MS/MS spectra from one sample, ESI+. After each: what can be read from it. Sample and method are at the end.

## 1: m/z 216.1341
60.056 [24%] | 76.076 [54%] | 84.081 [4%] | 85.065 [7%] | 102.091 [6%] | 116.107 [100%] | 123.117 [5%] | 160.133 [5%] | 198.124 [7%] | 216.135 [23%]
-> Ion formula C9H18N3O3+; adduct and structure open. Elutes at 0.5 min.
Peak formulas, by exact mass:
- 76.076: C3H10NO+
- 85.065: C5H9O+
- 102.091: C5H12NO+
- 116.107: C6H14NO+
- 160.133: C8H18NO2+
- 198.124: C9H16N3O2+
- 216.135: C9H18N3O3+ precursor

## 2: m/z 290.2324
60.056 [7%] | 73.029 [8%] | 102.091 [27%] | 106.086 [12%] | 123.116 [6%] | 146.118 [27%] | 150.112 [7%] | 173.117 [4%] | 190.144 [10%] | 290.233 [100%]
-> Ion formula C15H32NO4+; adduct and structure open. Elutes at 0.6 min.
Peak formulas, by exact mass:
- 73.029: C3H5O2+
- 102.091: C5H12NO+
- 106.086: C4H12NO2+
- 123.116: C9H15+
- 146.118: C7H16NO2+
- 150.112: C6H16NO3+
- 173.117: C9H17O3+
- 190.144: C9H20NO3+
- 290.233: C15H32NO4+ precursor

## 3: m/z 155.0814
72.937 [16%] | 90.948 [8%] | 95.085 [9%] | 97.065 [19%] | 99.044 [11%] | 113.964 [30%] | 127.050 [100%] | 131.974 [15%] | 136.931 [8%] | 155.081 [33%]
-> C7H11N2O2+; most likely C7H10N2O2 as [M+H]+. No structure assigned. Elutes at 0.6 min.
Chance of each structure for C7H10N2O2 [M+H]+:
- O4-Ethyl-thymine, CCOc1[nH]c(=O)ncc1C 14%
- none of these 86%
Peak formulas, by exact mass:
- 97.065: C6H9O+
- 99.044: C5H7O2+
- 127.050: C5H7N2O2+
- 155.081: C7H11N2O2+ precursor

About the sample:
Source given for the study: environmental samples
Acquired on: Q Exactive
Study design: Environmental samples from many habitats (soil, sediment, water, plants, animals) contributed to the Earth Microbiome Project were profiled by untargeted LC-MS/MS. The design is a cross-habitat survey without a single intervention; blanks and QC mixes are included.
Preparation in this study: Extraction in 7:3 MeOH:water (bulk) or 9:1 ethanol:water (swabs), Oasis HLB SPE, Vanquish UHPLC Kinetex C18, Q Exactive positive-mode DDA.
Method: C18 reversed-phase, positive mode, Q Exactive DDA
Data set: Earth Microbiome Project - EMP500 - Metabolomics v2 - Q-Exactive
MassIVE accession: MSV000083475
